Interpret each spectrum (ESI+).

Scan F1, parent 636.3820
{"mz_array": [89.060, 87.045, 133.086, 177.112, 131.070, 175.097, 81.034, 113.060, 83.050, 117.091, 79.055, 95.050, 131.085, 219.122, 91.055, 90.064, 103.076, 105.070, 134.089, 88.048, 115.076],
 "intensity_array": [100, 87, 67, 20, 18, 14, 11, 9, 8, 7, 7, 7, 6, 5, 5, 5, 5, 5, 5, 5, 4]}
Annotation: C27H58NO15+; most likely C27H54O15 as [M+NH4]+. No structure assigned. Class: Carboxylic acids and derivatives. Estimated probability 0.92. RT 173 s.
Possible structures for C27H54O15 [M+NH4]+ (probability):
18% O=C(O)CCOCCOCCOCCOCCOCCOCCOCCOCCOCCOCCOCCOCCO
13% COC(=O)COCCOCCOCCOCCOCCOCCOCCOCCOCCOCCOCCOCCO
5% O=COCCOCCOCCOCCOCCOCCOCCOCCOCCOCCOCCOCCOCCO (in silico)
64% not listed
Peak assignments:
m/z 79.055 C6H7+
m/z 81.034 C5H5O+
m/z 83.050 C5H7O+
m/z 87.045 C4H7O2+
m/z 89.060 C4H9O2+
m/z 91.055 C7H7+
m/z 95.050 C6H7O+
m/z 103.076 C5H11O2+
m/z 105.070 C8H9+
m/z 113.060 C6H9O2+
m/z 115.076 C6H11O2+
m/z 117.091 C6H13O2+
m/z 131.070 C6H11O3+
m/z 131.085 C10H11+
m/z 133.086 C6H13O3+
m/z 175.097 C8H15O4+
m/z 177.112 C8H17O4+

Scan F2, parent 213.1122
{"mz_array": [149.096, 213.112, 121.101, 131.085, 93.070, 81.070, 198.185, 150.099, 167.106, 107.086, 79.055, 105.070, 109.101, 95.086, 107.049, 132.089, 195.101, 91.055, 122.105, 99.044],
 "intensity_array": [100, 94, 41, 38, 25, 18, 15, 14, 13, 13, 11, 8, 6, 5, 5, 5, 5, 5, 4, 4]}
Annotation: Level 3: related to the [M+H]+ ion of Piliformic-acid, CCCCCC=C(C(=O)O)C(C)C(=O)O, with -H2 (-2.0157 Da). Formula C11H16O4, [M+H]+. Treat the relationship as a lead only. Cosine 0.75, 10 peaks. RT 176 s.
Peak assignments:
m/z 93.070 C7H9+
m/z 95.086 C7H11+
m/z 99.044 C5H7O2+
m/z 105.070 C8H9+
m/z 107.049 C7H7O+
m/z 107.086 C8H11+
m/z 131.085 C10H11+ loss of CH6O4
m/z 149.096 C10H13O+ loss of CH2O2 + H2O
m/z 213.112 C11H17O4+ precursor

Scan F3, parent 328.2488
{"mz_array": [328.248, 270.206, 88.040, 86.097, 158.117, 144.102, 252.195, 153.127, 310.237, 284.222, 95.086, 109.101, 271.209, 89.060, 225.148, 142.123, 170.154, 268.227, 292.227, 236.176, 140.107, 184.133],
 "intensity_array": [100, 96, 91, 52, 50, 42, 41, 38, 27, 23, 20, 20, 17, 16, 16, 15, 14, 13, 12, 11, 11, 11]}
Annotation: Ion formula C18H34NO4+; adduct and structure open. Estimated probability 0.99. RT 177 s.
Peak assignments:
m/z 86.097 C5H12N+
m/z 88.040 C3H6NO2+
m/z 95.086 C7H11+
m/z 109.101 C8H13+
m/z 140.107 C8H14NO+
m/z 142.123 C8H16NO+
m/z 144.102 C7H14NO2+
m/z 153.127 C10H17O+
m/z 158.117 C8H16NO2+
m/z 170.154 C10H20NO+
m/z 184.133 C10H18NO2+
m/z 225.148 C13H21O3+
m/z 252.195 C15H26NO2+ loss of C3H8O2
m/z 268.227 C16H30NO2+ loss of C2H4O2
m/z 270.206 C15H28NO3+ loss of C3H6O
m/z 284.222 C16H30NO3+ loss of C2H4O
m/z 292.227 C18H30NO2+ loss of 2 H2O
m/z 310.237 C18H32NO3+ loss of H2O
m/z 328.248 C18H34NO4+ precursor

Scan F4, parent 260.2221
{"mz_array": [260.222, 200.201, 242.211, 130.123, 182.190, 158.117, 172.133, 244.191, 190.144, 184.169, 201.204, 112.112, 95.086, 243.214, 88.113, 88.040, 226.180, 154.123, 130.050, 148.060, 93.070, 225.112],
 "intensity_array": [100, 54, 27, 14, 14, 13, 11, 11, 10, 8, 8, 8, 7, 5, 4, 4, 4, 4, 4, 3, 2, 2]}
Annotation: C14H30NO3+; most likely C14H29NO3 as [M+H]+. No structure assigned. Estimated probability 0.95. RT 179 s.
Peak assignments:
m/z 88.040 C3H6NO2+
m/z 88.113 C5H14N+
m/z 93.070 C7H9+
m/z 95.086 C7H11+
m/z 112.112 C7H14N+
m/z 130.123 C7H16NO+
m/z 158.117 C8H16NO2+
m/z 172.133 C9H18NO2+ loss of C5H12O
m/z 182.190 C12H24N+ loss of C2H6O3
m/z 184.169 C11H22NO+ loss of C3H8O2
m/z 190.144 C9H20NO3+ loss of C5H10
m/z 200.201 C12H26NO+ loss of C2H4O2
m/z 226.180 C13H24NO2+ loss of CH6O
m/z 242.211 C14H28NO2+ loss of H2O
m/z 244.191 C13H26NO3+ loss of CH4
m/z 260.222 C14H30NO3+ precursor

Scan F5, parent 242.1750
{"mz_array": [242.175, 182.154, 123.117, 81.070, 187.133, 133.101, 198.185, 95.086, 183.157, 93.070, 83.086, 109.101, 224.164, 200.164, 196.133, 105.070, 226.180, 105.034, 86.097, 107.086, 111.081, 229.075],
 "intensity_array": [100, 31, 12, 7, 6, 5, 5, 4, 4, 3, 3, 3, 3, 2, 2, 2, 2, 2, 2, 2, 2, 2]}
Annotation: Best ion formula, uncertain: C13H24NO3+. Estimated probability 0.66. RT 180 s.
Peak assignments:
m/z 81.070 C6H9+
m/z 83.086 C6H11+
m/z 86.097 C5H12N+
m/z 93.070 C7H9+
m/z 95.086 C7H11+
m/z 105.034 C7H5O+
m/z 105.070 C8H9+
m/z 107.086 C8H11+
m/z 109.101 C8H13+
m/z 111.081 C7H11O+
m/z 123.117 C9H15+
m/z 133.101 C10H13+
m/z 182.154 C11H20NO+ loss of C2H4O2
m/z 187.133 C10H19O3+ loss of C3H5N
m/z 196.133 C11H18NO2+ loss of C2H6O
m/z 198.185 C12H24NO+ loss of CO2
m/z 200.164 C11H22NO2+ loss of C2H2O
m/z 224.164 C13H22NO2+ loss of H2O
m/z 242.175 C13H24NO3+ precursor

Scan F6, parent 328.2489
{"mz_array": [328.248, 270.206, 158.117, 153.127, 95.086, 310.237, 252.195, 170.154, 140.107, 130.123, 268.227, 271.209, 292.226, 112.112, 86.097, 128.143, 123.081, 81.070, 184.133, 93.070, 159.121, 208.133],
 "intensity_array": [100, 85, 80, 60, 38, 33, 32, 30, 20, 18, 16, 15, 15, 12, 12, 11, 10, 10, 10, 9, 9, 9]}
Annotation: Ion formula C18H34NO4+; adduct and structure open. Estimated probability 0.99. RT 186 s.
Peak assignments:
m/z 81.070 C6H9+
m/z 86.097 C5H12N+
m/z 93.070 C7H9+
m/z 95.086 C7H11+
m/z 112.112 C7H14N+
m/z 123.081 C8H11O+
m/z 128.143 C8H18N+
m/z 130.123 C7H16NO+
m/z 140.107 C8H14NO+
m/z 153.127 C10H17O+
m/z 158.117 C8H16NO2+
m/z 170.154 C10H20NO+
m/z 184.133 C10H18NO2+
m/z 252.195 C15H26NO2+ loss of C3H8O2
m/z 268.227 C16H30NO2+ loss of C2H4O2
m/z 270.206 C15H28NO3+ loss of C3H6O
m/z 292.226 C18H30NO2+ loss of 2 H2O
m/z 310.237 C18H32NO3+ loss of H2O
m/z 328.248 C18H34NO4+ precursor

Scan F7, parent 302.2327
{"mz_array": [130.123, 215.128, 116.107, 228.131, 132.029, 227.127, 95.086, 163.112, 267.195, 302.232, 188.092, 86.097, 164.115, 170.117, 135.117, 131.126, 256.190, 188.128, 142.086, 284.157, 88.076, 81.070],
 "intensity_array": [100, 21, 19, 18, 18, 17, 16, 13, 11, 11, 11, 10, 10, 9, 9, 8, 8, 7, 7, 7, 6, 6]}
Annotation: Best ion formula, uncertain: C16H32NO4+. Estimated probability 0.76. RT 191 s.
Peak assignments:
m/z 81.070 C6H9+
m/z 86.097 C5H12N+
m/z 88.076 C4H10NO+
m/z 95.086 C7H11+
m/z 116.107 C6H14NO+
m/z 130.123 C7H16NO+
m/z 132.029 C4H6NO4+
m/z 135.117 C10H15+
m/z 142.086 C7H12NO2+
m/z 163.112 C11H15O+
m/z 170.117 C9H16NO2+
m/z 188.092 C8H14NO4+
m/z 188.128 C9H18NO3+
m/z 215.128 C11H19O4+ loss of C5H13N
m/z 256.190 C14H26NO3+ loss of C2H6O
m/z 267.195 C16H27O3+ loss of H2O + NH3
m/z 302.232 C16H32NO4+ precursor

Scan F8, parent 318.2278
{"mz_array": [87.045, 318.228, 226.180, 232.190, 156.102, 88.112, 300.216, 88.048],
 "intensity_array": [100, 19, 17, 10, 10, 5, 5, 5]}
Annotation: Formula C16H31NO5 ([M+H]+), rings plus double bonds: 2. No structure assigned. RT 198 s.
Peak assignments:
m/z 87.045 C4H7O2+
m/z 88.112 C5H14N+
m/z 156.102 C8H14NO2+
m/z 226.180 C13H24NO2+ loss of C3H8O3
m/z 232.190 C12H26NO3+ loss of C4H6O2
m/z 300.216 C16H30NO4+ loss of H2O
m/z 318.228 C16H32NO5+ precursor

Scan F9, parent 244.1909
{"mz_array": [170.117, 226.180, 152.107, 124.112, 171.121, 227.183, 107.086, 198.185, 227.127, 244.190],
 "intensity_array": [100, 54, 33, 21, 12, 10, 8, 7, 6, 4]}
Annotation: C13H26NO3+; most likely C13H25NO3 as [M+H]+. No structure assigned. Class: Fatty Acyls. Estimated probability 0.99. RT 206 s.
Possible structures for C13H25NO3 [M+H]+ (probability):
15% CC(C)CNC(=O)CCCCCCCC(=O)O (in silico)
12% 9-(butylamino)-9-oxononanoic acid, CCCCNC(=O)CCCCCCCC(=O)O
3% CCC(C)NC(=O)CCCCCCCC(=O)O (in silico)
70% not listed
Peak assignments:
m/z 107.086 C8H11+
m/z 124.112 C8H14N+
m/z 170.117 C9H16NO2+ loss of C4H10O
m/z 198.185 C12H24NO+ loss of CH2O2
m/z 226.180 C13H24NO2+ loss of H2O
m/z 244.190 C13H26NO3+ precursor

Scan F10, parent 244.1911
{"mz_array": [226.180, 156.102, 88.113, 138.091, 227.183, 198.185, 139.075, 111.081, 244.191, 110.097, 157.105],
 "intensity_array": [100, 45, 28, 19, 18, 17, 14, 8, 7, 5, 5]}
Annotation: Ion formula C13H26NO3+; adduct and structure open. Estimated probability 0.99. RT 212 s.
Peak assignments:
m/z 88.113 C5H14N+
m/z 110.097 C7H12N+
m/z 111.081 C7H11O+
m/z 156.102 C8H14NO2+ loss of C5H12O
m/z 198.185 C12H24NO+ loss of CH2O2
m/z 226.180 C13H24NO2+ loss of H2O
m/z 244.191 C13H26NO3+ precursor

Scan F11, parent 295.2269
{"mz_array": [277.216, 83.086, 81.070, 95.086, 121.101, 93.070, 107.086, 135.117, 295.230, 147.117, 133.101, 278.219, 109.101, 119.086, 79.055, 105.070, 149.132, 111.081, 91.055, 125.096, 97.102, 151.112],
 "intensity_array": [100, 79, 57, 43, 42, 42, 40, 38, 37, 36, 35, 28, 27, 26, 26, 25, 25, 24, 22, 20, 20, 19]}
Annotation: Ion formula C18H31O3+; adduct and structure open. Estimated probability 1.00. RT 213 s.
Peak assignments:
m/z 79.055 C6H7+
m/z 81.070 C6H9+
m/z 83.086 C6H11+
m/z 91.055 C7H7+
m/z 93.070 C7H9+
m/z 95.086 C7H11+
m/z 97.102 C7H13+
m/z 105.070 C8H9+
m/z 107.086 C8H11+
m/z 109.101 C8H13+
m/z 111.081 C7H11O+
m/z 119.086 C9H11+
m/z 125.096 C8H13O+
m/z 133.101 C10H13+
m/z 135.117 C10H15+
m/z 147.117 C11H15+
m/z 149.132 C11H17+
m/z 151.112 C10H15O+
m/z 277.216 C18H29O2+ loss of H2O
m/z 295.230 C18H31O3+ precursor

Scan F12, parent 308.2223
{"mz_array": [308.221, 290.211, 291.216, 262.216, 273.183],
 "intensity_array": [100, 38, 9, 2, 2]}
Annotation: Ion formula C18H30NO3+; adduct and structure open. Estimated probability 0.99. RT 215 s.
Peak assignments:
m/z 262.216 C17H28NO+ loss of CH2O2
m/z 290.211 C18H28NO2+ loss of H2O
m/z 308.221 C18H30NO3+ precursor

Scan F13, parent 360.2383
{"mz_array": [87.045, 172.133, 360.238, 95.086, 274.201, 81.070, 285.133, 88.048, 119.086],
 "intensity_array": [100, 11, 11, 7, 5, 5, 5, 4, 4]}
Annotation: Best ion formula, uncertain: C18H34NO6+. Estimated probability 0.61. RT 217 s.
Peak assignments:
m/z 81.070 C6H9+
m/z 87.045 C4H7O2+
m/z 95.086 C7H11+
m/z 119.086 C9H11+
m/z 172.133 C9H18NO2+
m/z 274.201 C14H28NO4+ loss of C4H6O2
m/z 360.238 C18H34NO6+ precursor

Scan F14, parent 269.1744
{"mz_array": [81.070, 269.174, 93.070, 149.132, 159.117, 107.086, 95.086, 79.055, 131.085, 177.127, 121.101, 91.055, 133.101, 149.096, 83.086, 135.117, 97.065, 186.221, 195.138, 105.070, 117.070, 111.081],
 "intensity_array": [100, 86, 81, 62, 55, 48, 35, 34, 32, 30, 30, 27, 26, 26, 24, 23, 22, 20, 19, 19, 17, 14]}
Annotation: Ion formula C15H25O4+; adduct and structure open. Estimated probability 1.00. RT 217 s.
Peak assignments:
m/z 79.055 C6H7+
m/z 81.070 C6H9+
m/z 83.086 C6H11+
m/z 91.055 C7H7+
m/z 93.070 C7H9+
m/z 95.086 C7H11+
m/z 97.065 C6H9O+
m/z 105.070 C8H9+
m/z 107.086 C8H11+
m/z 111.081 C7H11O+
m/z 117.070 C9H9+
m/z 131.085 C10H11+
m/z 133.101 C10H13+
m/z 135.117 C10H15+
m/z 149.096 C10H13O+
m/z 149.132 C11H17+
m/z 159.117 C12H15+
m/z 177.127 C12H17O+ loss of C3H8O3
m/z 195.138 C12H19O2+ loss of C3H6O2
m/z 269.174 C15H25O4+ precursor

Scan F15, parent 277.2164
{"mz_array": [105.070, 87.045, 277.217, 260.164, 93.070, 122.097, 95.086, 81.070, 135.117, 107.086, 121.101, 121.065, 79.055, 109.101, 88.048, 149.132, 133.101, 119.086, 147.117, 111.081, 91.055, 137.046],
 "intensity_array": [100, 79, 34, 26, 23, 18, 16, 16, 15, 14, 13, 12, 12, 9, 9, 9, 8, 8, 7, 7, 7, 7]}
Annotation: Ion formula C18H29O2+; adduct and structure open. Estimated probability 1.00. RT 218 s.
Peak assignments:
m/z 79.055 C6H7+
m/z 81.070 C6H9+
m/z 87.045 C4H7O2+
m/z 91.055 C7H7+
m/z 93.070 C7H9+
m/z 95.086 C7H11+
m/z 105.070 C8H9+
m/z 107.086 C8H11+
m/z 109.101 C8H13+
m/z 111.081 C7H11O+
m/z 119.086 C9H11+
m/z 121.065 C8H9O+
m/z 133.101 C10H13+
m/z 135.117 C10H15+
m/z 147.117 C11H15+
m/z 149.132 C11H17+
m/z 277.217 C18H29O2+ precursor

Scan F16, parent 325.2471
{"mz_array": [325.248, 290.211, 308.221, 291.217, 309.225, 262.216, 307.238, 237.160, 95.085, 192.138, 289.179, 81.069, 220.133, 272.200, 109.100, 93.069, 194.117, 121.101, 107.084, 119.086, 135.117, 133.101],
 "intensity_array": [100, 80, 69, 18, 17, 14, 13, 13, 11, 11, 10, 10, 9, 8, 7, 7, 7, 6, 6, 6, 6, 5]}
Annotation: Ion formula C18H33N2O3+; adduct and structure open. Estimated probability 0.99. RT 219 s.
Peak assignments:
m/z 81.069 C6H9+
m/z 119.086 C9H11+
m/z 133.101 C10H13+
m/z 135.117 C10H15+
m/z 192.138 C12H18NO+
m/z 194.117 C11H16NO2+
m/z 237.160 C13H21N2O2+ loss of C5H12O
m/z 262.216 C17H28NO+ loss of CH5NO2
m/z 272.200 C18H26NO+ loss of 2 H2O + NH3
m/z 290.211 C18H28NO2+ loss of H2O + NH3
m/z 307.238 C18H31N2O2+ loss of H2O
m/z 325.248 C18H33N2O3+ precursor

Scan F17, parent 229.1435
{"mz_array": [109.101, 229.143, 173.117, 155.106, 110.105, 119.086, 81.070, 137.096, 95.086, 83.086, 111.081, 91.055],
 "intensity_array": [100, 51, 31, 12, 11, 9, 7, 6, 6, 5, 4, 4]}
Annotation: C12H21O4+; most likely C12H20O4 as [M+H]+. No structure assigned. Estimated probability 0.92. RT 220 s.
Peak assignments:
m/z 81.070 C6H9+
m/z 83.086 C6H11+
m/z 91.055 C7H7+
m/z 95.086 C7H11+
m/z 109.101 C8H13+
m/z 111.081 C7H11O+
m/z 119.086 C9H11+
m/z 137.096 C9H13O+ loss of C3H8O3
m/z 155.106 C9H15O2+ loss of C3H6O2
m/z 173.117 C9H17O3+ loss of C3H4O
m/z 229.143 C12H21O4+ precursor

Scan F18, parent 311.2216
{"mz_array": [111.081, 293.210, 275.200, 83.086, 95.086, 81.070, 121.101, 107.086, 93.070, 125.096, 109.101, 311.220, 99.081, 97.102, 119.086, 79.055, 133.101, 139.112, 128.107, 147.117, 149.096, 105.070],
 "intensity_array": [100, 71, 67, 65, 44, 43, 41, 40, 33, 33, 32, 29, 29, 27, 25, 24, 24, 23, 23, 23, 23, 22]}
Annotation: Ion formula C18H31O4+; adduct and structure open. Class: Fatty Acyls. Estimated probability 1.00. RT 221 s.
Peak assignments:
m/z 79.055 C6H7+
m/z 81.070 C6H9+
m/z 83.086 C6H11+
m/z 93.070 C7H9+
m/z 95.086 C7H11+
m/z 97.102 C7H13+
m/z 99.081 C6H11O+
m/z 105.070 C8H9+
m/z 107.086 C8H11+
m/z 109.101 C8H13+
m/z 111.081 C7H11O+
m/z 119.086 C9H11+
m/z 125.096 C8H13O+
m/z 133.101 C10H13+
m/z 139.112 C9H15O+
m/z 147.117 C11H15+
m/z 149.096 C10H13O+
m/z 275.200 C18H27O2+ loss of 2 H2O
m/z 293.210 C18H29O3+ loss of H2O
m/z 311.220 C18H31O4+ precursor

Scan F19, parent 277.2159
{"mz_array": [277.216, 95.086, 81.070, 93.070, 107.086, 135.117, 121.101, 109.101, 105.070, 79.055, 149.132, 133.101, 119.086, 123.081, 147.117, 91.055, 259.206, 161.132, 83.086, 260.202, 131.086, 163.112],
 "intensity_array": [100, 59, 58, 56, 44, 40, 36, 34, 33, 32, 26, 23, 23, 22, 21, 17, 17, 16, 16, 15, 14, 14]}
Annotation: Ion formula C18H29O2+; adduct and structure open. Estimated probability 1.00. RT 224 s.
Peak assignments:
m/z 79.055 C6H7+
m/z 81.070 C6H9+
m/z 83.086 C6H11+
m/z 91.055 C7H7+
m/z 93.070 C7H9+
m/z 95.086 C7H11+
m/z 105.070 C8H9+
m/z 107.086 C8H11+
m/z 109.101 C8H13+
m/z 119.086 C9H11+
m/z 123.081 C8H11O+
m/z 131.086 C10H11+
m/z 133.101 C10H13+
m/z 135.117 C10H15+
m/z 147.117 C11H15+
m/z 149.132 C11H17+
m/z 161.132 C12H17+
m/z 163.112 C11H15O+
m/z 259.206 C18H27O+ loss of H2O
m/z 277.216 C18H29O2+ precursor

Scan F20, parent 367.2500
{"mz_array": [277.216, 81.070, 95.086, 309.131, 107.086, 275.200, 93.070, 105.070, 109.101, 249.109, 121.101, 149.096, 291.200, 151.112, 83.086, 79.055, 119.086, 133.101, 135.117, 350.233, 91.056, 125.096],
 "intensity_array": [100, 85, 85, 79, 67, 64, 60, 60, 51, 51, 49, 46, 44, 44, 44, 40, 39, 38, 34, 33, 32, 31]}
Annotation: Ion formula C21H35O5+; adduct and structure open. Estimated probability 0.98. RT 224 s.
Peak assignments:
m/z 79.055 C6H7+
m/z 81.070 C6H9+
m/z 83.086 C6H11+
m/z 93.070 C7H9+
m/z 95.086 C7H11+
m/z 105.070 C8H9+
m/z 107.086 C8H11+
m/z 109.101 C8H13+
m/z 119.086 C9H11+
m/z 125.096 C8H13O+
m/z 133.101 C10H13+
m/z 135.117 C10H15+
m/z 149.096 C10H13O+
m/z 151.112 C10H15O+
m/z 275.200 C18H27O2+ loss of C3H8O3
m/z 277.216 C18H29O2+ loss of C3H6O3

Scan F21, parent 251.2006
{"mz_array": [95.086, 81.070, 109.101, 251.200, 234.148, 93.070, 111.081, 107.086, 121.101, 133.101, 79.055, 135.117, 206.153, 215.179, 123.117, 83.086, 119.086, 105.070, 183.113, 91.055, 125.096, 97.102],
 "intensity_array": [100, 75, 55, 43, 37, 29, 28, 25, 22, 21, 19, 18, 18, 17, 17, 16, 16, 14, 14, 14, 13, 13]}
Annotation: Ion formula C16H27O2+; adduct and structure open. Estimated probability 1.00. RT 225 s.
Peak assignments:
m/z 79.055 C6H7+
m/z 81.070 C6H9+
m/z 83.086 C6H11+
m/z 91.055 C7H7+
m/z 93.070 C7H9+
m/z 95.086 C7H11+
m/z 97.102 C7H13+
m/z 105.070 C8H9+
m/z 107.086 C8H11+
m/z 109.101 C8H13+
m/z 111.081 C7H11O+
m/z 119.086 C9H11+
m/z 123.117 C9H15+
m/z 125.096 C8H13O+
m/z 133.101 C10H13+
m/z 135.117 C10H15+
m/z 215.179 C16H23+ loss of 2 H2O
m/z 251.200 C16H27O2+ precursor

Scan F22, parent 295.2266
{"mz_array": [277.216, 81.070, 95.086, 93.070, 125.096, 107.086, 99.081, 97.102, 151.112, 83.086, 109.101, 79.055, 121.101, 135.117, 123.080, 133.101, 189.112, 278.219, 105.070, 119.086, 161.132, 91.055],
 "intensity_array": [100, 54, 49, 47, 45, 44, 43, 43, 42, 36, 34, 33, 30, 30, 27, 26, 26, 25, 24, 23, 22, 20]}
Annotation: C18H30O3, [M+H]+: FA 18:3;O or an isomer (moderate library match). RT 225 s.
Peak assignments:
m/z 79.055 C6H7+
m/z 81.070 C6H9+
m/z 83.086 C6H11+
m/z 91.055 C7H7+
m/z 93.070 C7H9+
m/z 95.086 C7H11+
m/z 97.102 C7H13+
m/z 99.081 C6H11O+
m/z 105.070 C8H9+
m/z 107.086 C8H11+
m/z 109.101 C8H13+
m/z 119.086 C9H11+
m/z 123.080 C8H11O+
m/z 125.096 C8H13O+
m/z 133.101 C10H13+
m/z 135.117 C10H15+
m/z 151.112 C10H15O+
m/z 161.132 C12H17+
m/z 277.216 C18H29O2+ loss of H2O

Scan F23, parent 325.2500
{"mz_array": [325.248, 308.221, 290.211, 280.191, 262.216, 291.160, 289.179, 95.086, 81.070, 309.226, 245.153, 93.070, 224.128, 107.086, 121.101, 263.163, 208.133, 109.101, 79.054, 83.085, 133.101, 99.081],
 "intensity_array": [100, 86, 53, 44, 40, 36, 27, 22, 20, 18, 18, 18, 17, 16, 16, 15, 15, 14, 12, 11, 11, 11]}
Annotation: Ion formula C18H33N2O3+; adduct and structure open. Estimated probability 0.99. RT 225 s.
Peak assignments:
m/z 79.054 C6H7+
m/z 81.070 C6H9+
m/z 83.085 C6H11+
m/z 93.070 C7H9+
m/z 95.086 C7H11+
m/z 99.081 C6H11O+
m/z 107.086 C8H11+
m/z 109.101 C8H13+
m/z 133.101 C10H13+
m/z 208.133 C12H18NO2+
m/z 224.128 C12H18NO3+
m/z 262.216 C17H28NO+ loss of CH5NO2
m/z 280.191 C16H26NO3+ loss of C2H7N
m/z 290.211 C18H28NO2+ loss of H2O + NH3
m/z 308.221 C18H30NO3+ loss of NH3
m/z 325.248 C18H33N2O3+ precursor

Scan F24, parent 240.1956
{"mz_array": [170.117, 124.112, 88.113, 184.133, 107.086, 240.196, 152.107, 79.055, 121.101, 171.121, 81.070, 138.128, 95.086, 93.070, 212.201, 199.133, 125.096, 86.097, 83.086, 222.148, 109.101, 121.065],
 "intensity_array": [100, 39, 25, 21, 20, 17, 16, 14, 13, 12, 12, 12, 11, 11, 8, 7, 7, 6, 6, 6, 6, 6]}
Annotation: Ion formula C14H26NO2+; adduct and structure open. Estimated probability 0.97. RT 226 s.
Possible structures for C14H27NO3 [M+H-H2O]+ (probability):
9% 9-oxo-9-(pentylamino)nonanoic acid, CCCCCNC(=O)CCCCCCCC(=O)O
5% CCC(C)CNC(=O)CCCCCCCC(=O)O (in silico)
86% not listed
Peak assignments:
m/z 79.055 C6H7+
m/z 81.070 C6H9+
m/z 83.086 C6H11+
m/z 86.097 C5H12N+
m/z 88.113 C5H14N+
m/z 93.070 C7H9+
m/z 95.086 C7H11+
m/z 107.086 C8H11+
m/z 109.101 C8H13+
m/z 121.065 C8H9O+
m/z 124.112 C8H14N+
m/z 125.096 C8H13O+
m/z 138.128 C9H16N+
m/z 152.107 C9H14NO+ loss of C5H12O
m/z 170.117 C9H16NO2+ loss of C5H10
m/z 184.133 C10H18NO2+ loss of C4H8
m/z 212.201 C13H26NO+ loss of CO
m/z 240.196 C14H26NO2+ precursor

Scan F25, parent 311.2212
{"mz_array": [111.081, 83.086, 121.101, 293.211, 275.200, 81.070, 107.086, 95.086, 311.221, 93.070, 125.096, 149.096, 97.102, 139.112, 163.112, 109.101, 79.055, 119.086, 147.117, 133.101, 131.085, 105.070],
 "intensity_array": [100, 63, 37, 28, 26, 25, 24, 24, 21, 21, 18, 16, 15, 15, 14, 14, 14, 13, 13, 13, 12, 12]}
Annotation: Ion formula C18H31O4+; adduct and structure open. Estimated probability 0.99. RT 227 s.
Peak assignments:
m/z 79.055 C6H7+
m/z 81.070 C6H9+
m/z 83.086 C6H11+
m/z 93.070 C7H9+
m/z 95.086 C7H11+
m/z 97.102 C7H13+
m/z 105.070 C8H9+
m/z 107.086 C8H11+
m/z 109.101 C8H13+
m/z 111.081 C7H11O+
m/z 119.086 C9H11+
m/z 125.096 C8H13O+
m/z 131.085 C10H11+
m/z 133.101 C10H13+
m/z 139.112 C9H15O+
m/z 147.117 C11H15+
m/z 149.096 C10H13O+
m/z 163.112 C11H15O+
m/z 275.200 C18H27O2+ loss of 2 H2O
m/z 293.211 C18H29O3+ loss of H2O
m/z 311.221 C18H31O4+ precursor

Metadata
Organism or sample type: Homo sapiens
Instrument: Q Exactive
Preparation in this study: Dry skin swabs extracted and analysed by LC-MS on a Q Exactive; injection and extraction blanks included.
Clinical group: post rupture
Time: 18 days since placement
Material: skin swab, left hip (dry swab)
Study: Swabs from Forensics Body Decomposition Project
